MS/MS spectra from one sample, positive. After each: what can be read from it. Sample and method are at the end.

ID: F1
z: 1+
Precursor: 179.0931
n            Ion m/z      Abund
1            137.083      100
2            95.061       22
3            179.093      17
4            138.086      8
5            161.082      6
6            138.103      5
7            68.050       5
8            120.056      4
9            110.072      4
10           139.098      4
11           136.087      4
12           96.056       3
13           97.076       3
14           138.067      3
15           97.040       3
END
Composition C8H11N4O+; not identified further. (p = 0.96). Observed at 6.9 min.
Assigned peaks: 179.093 C8H11N4O+ precursor; 161.082 C8H9N4+; 137.083 C6H9N4+; 120.056 C6H6N3+; 110.072 C5H8N3+; 95.061 C5H7N2+; 68.050 C4H6N+

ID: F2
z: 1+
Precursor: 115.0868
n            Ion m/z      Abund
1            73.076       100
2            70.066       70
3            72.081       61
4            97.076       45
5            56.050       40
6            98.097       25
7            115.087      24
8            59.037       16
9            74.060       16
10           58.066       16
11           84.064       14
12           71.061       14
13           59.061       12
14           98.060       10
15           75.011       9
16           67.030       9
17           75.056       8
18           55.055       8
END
Likely formula C5H10N2O ([M+H]+, ion C5H11N2O+). (p = 0.91). Observed at 7.3 min.
Assigned peaks: 115.087 C5H11N2O+ precursor; 98.060 C5H8NO+; 97.076 C5H9N2+; 75.056 C2H7N2O+; 74.060 C3H8NO+; 73.076 C3H9N2+; 72.081 C4H10N+; 71.061 C3H7N2+; 70.066 C4H8N+; 67.030 C3H3N2+; 59.061 C2H7N2+; 58.066 C3H8N+; 56.050 C3H6N+; 55.055 C4H7+

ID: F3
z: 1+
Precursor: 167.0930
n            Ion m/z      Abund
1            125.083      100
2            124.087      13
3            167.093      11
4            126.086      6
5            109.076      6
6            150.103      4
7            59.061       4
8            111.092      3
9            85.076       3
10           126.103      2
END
Likely formula C7H10N4O ([M+H]+, ion C7H11N4O+). Likely class: Organonitrogen compounds. (p = 0.95). Observed at 7.3 min.
Chance of each structure for C7H10N4O [M+H]+: CC(=O)Nc1nc(C)nc(C)n1 (in silico): 0.06; CC(=O)Nc1nnc(C)c(C)n1 (in silico): 0.05; N-[6-(methylamino)pyrimidin-4-yl]acetamide, CNc1cc(NC(C)=O)ncn1: 0.04; other: 0.85
Assigned peaks: 167.093 C7H11N4O+ precursor; 125.083 C5H9N4+; 124.087 C6H10N3+; 109.076 C6H9N2+

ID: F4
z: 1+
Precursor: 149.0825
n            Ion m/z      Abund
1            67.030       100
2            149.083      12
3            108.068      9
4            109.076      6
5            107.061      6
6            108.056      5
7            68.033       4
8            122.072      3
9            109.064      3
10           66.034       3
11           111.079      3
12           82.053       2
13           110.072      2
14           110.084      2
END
Composition C7H9N4+; not identified further. (p = 1.00). Observed at 7.2 min.
Assigned peaks: 149.083 C7H9N4+ precursor; 109.076 C6H9N2+; 108.056 C5H6N3+; 107.061 C6H7N2+; 67.030 C3H3N2+

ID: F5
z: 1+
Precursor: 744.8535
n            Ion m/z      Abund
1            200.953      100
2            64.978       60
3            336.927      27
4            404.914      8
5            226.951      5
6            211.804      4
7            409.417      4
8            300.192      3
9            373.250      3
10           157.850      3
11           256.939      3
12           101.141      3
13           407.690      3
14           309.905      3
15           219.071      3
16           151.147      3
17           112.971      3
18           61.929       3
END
No annotation. Observed at 7.3 min.

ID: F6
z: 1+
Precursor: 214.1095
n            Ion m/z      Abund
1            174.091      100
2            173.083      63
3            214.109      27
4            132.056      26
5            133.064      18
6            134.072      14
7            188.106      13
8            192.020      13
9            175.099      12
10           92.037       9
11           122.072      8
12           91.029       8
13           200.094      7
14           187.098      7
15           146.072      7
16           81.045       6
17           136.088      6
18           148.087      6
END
Composition C11H12N5+; not identified further. (p = 0.96). Observed at 7.4 min.
Assigned peaks: 214.109 C11H12N5+ precursor; 200.094 C10H10N5+; 188.106 C10H12N4+•; 187.098 C10H11N4+; 175.099 C9H11N4+; 174.091 C9H10N4+•; 173.083 C9H9N4+; 148.087 C8H10N3+; 146.072 C8H8N3+; 136.088 C7H10N3+; 134.072 C7H8N3+; 133.064 C7H7N3+•; 132.056 C7H6N3+; 122.072 C6H8N3+; 91.029 C5H3N2+; 81.045 C4H5N2+

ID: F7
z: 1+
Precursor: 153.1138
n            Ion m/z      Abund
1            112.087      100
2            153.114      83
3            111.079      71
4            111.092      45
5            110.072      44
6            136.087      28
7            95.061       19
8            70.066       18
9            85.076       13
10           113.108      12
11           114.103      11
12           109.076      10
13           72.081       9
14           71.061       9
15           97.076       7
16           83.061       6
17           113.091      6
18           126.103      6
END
Composition C7H13N4+; not identified further. (p = 0.98). Observed at 7.0 min.
Assigned peaks: 153.114 C7H13N4+ precursor; 136.087 C7H10N3+; 126.103 C6H12N3+; 114.103 C5H12N3+; 113.108 C6H13N2+; 112.087 C5H10N3+; 111.092 C6H11N2+; 110.072 C5H8N3+; 109.076 C6H9N2+; 97.076 C5H9N2+; 95.061 C5H7N2+; 85.076 C4H9N2+; 83.061 C4H7N2+; 72.081 C4H10N+; 71.061 C3H7N2+; 70.066 C4H8N+

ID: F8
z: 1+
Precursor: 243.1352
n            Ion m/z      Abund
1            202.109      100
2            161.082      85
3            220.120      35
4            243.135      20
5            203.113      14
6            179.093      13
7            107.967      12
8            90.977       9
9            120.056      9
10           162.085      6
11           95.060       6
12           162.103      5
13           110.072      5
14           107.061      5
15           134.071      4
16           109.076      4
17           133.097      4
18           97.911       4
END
Composition C12H15N6+; not identified further. Another ion of the same compound would help confirm this. (p = 0.97). Observed at 7.2 min.
Assigned peaks: 243.135 C12H15N6+ precursor; 202.109 C10H12N5+; 162.103 C9H12N3+; 161.082 C8H9N4+; 134.071 C7H8N3+; 120.056 C6H6N3+; 110.072 C5H8N3+; 109.076 C6H9N2+; 107.061 C6H7N2+; 95.060 C5H7N2+

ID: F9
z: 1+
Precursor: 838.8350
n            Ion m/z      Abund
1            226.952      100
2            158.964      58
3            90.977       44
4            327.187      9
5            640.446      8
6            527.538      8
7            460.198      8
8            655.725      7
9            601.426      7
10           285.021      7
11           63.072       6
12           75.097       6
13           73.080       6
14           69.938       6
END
Unassigned. Observed at 7.2 min.

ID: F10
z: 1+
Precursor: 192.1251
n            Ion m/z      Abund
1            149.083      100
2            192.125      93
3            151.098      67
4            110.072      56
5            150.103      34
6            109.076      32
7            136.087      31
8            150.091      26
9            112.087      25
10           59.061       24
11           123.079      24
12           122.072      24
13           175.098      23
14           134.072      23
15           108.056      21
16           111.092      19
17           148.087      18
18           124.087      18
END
Composition C9H14N5+; not identified further. (p = 0.96). Observed at 7.0 min.
Assigned peaks: 192.125 C9H14N5+ precursor; 175.098 C9H11N4+; 151.098 C7H11N4+; 150.103 C8H12N3+; 150.091 C7H10N4+•; 149.083 C7H9N4+; 148.087 C8H10N3+; 136.087 C7H10N3+; 134.072 C7H8N3+; 124.087 C6H10N3+; 123.079 C6H9N3+•; 122.072 C6H8N3+; 112.087 C5H10N3+; 111.092 C6H11N2+; 110.072 C5H8N3+; 109.076 C6H9N2+; 108.056 C5H6N3+; 59.061 C2H7N2+

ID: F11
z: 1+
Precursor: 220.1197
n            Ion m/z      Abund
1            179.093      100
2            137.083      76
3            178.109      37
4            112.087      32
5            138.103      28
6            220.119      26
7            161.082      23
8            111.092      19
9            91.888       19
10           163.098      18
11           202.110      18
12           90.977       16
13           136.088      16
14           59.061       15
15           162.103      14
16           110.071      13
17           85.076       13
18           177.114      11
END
Best ion formula, uncertain: C10H14N5O+. (p = 0.69). Observed at 7.1 min.
Assigned peaks: 220.119 C10H14N5O+ precursor; 202.110 C10H12N5+; 179.093 C8H11N4O+; 178.109 C8H12N5+; 163.098 C8H11N4+; 162.103 C9H12N3+; 161.082 C8H9N4+; 138.103 C7H12N3+; 137.083 C6H9N4+; 136.088 C7H10N3+; 112.087 C5H10N3+; 111.092 C6H11N2+; 110.071 C5H8N3+; 85.076 C4H9N2+; 59.061 C2H7N2+

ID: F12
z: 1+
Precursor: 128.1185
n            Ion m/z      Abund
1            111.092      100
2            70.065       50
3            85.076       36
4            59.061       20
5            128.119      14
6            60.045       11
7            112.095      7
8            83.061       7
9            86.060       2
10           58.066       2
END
Composition C6H14N3+; not identified further. (p = 1.00). Observed at 7.4 min.
Chance of each structure for C6H13N3 [M+H]+: 2-(2-methyl-4,5-dihydroimidazol-1-yl)ethanamine, CC1=NCCN1CCN: 0.10; other: 0.90
Assigned peaks: 128.119 C6H14N3+ precursor; 111.092 C6H11N2+; 85.076 C4H9N2+; 83.061 C4H7N2+; 70.065 C4H8N+; 59.061 C2H7N2+

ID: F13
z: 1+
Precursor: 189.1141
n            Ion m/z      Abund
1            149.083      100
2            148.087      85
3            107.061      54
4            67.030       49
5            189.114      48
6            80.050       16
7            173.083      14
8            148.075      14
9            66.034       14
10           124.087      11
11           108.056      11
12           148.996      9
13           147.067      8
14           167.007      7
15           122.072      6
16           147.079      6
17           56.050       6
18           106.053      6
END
Best ion formula, uncertain: C10H13N4+. (p = 0.69). Observed at 7.3 min.
Assigned peaks: 189.114 C10H13N4+ precursor; 173.083 C9H9N4+; 149.083 C7H9N4+; 148.087 C8H10N3+; 148.075 C7H8N4+•; 147.067 C7H7N4+; 124.087 C6H10N3+; 122.072 C6H8N3+; 108.056 C5H6N3+; 107.061 C6H7N2+; 80.050 C5H6N+; 67.030 C3H3N2+; 66.034 C4H4N+; 56.050 C3H6N+

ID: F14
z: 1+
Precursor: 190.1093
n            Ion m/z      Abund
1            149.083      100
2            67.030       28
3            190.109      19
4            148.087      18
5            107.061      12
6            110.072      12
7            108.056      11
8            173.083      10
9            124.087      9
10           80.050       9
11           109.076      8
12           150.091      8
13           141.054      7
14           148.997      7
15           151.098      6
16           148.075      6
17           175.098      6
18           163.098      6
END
Composition C9H12N5+; not identified further. (p = 0.99). Observed at 7.0 min.
Assigned peaks: 190.109 C9H12N5+ precursor; 173.083 C9H9N4+; 163.098 C8H11N4+; 151.098 C7H11N4+; 149.083 C7H9N4+; 148.087 C8H10N3+; 124.087 C6H10N3+; 110.072 C5H8N3+; 109.076 C6H9N2+; 108.056 C5H6N3+; 107.061 C6H7N2+; 80.050 C5H6N+; 67.030 C3H3N2+

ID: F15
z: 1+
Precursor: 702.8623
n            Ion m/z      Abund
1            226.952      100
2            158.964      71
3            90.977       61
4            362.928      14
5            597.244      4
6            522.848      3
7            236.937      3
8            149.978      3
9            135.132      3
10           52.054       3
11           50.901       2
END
No annotation. Observed at 7.3 min.

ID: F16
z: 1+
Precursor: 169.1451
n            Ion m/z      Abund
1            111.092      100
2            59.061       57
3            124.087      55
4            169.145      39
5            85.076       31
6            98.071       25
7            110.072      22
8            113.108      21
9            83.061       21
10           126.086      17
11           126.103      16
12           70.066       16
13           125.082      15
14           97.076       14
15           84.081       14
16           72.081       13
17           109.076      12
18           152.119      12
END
Composition C8H17N4+; not identified further. (p = 0.99). Observed at 7.0 min.
Assigned peaks: 169.145 C8H17N4+ precursor; 152.119 C8H14N3+; 126.103 C6H12N3+; 125.082 C5H9N4+; 124.087 C6H10N3+; 113.108 C6H13N2+; 111.092 C6H11N2+; 110.072 C5H8N3+; 109.076 C6H9N2+; 98.071 C4H8N3+; 97.076 C5H9N2+; 85.076 C4H9N2+; 84.081 C5H10N+; 83.061 C4H7N2+; 72.081 C4H10N+; 70.066 C4H8N+; 59.061 C2H7N2+

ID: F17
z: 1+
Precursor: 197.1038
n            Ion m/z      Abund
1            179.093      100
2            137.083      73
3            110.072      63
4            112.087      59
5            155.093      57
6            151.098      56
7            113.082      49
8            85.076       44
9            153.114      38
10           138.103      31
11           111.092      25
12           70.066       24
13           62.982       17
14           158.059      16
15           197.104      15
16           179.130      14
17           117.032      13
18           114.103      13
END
Likely formula C8H12N4O2 ([M+H]+, ion C8H13N4O2+). (p = 0.79). Observed at 7.3 min.
Assigned peaks: 197.104 C8H13N4O2+ precursor; 179.093 C8H11N4O+; 155.093 C6H11N4O+; 153.114 C7H13N4+; 151.098 C7H11N4+; 138.103 C7H12N3+; 137.083 C6H9N4+; 114.103 C5H12N3+; 113.082 C4H9N4+; 112.087 C5H10N3+; 111.092 C6H11N2+; 110.072 C5H8N3+; 85.076 C4H9N2+; 70.066 C4H8N+

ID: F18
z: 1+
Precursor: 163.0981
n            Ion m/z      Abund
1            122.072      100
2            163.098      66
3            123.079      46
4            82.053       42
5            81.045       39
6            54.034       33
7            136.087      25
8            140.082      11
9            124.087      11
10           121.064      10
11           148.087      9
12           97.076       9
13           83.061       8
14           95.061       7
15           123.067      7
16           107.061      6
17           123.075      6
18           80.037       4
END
Composition C8H11N4+; not identified further. (p = 1.00). Observed at 7.2 min.
Assigned peaks: 163.098 C8H11N4+ precursor; 136.087 C7H10N3+; 124.087 C6H10N3+; 123.079 C6H9N3+•; 123.067 C5H7N4+; 122.072 C6H8N3+; 107.061 C6H7N2+; 97.076 C5H9N2+; 95.061 C5H7N2+; 83.061 C4H7N2+; 81.045 C4H5N2+; 54.034 C3H4N+

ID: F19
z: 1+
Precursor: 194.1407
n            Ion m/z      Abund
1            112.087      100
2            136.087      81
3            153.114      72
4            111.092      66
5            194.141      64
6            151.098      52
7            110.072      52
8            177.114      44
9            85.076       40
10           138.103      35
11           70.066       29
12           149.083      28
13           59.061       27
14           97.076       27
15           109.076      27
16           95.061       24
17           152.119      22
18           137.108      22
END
Composition C9H16N5+; not identified further. (p = 0.99). Observed at 7.4 min.
Assigned peaks: 194.141 C9H16N5+ precursor; 153.114 C7H13N4+; 152.119 C8H14N3+; 151.098 C7H11N4+; 149.083 C7H9N4+; 138.103 C7H12N3+; 137.108 C8H13N2+; 136.087 C7H10N3+; 112.087 C5H10N3+; 111.092 C6H11N2+; 110.072 C5H8N3+; 109.076 C6H9N2+; 97.076 C5H9N2+; 95.061 C5H7N2+; 85.076 C4H9N2+; 70.066 C4H8N+; 59.061 C2H7N2+

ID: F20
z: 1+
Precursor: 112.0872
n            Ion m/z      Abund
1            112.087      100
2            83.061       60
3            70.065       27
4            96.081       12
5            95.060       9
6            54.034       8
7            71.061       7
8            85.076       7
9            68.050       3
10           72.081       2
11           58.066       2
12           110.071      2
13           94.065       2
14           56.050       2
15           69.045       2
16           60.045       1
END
Composition C5H10N3+; not identified further. (p = 1.00). Observed at 6.9 min.
Assigned peaks: 112.087 C5H10N3+ precursor; 95.060 C5H7N2+; 85.076 C4H9N2+; 83.061 C4H7N2+; 71.061 C3H7N2+; 70.065 C4H8N+; 68.050 C4H6N+; 54.034 C3H4N+

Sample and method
MS platform: Q Exactive
Sample metadata: run type: blank; method: Q Exactive, C18 reverse phase, positive mode
Title: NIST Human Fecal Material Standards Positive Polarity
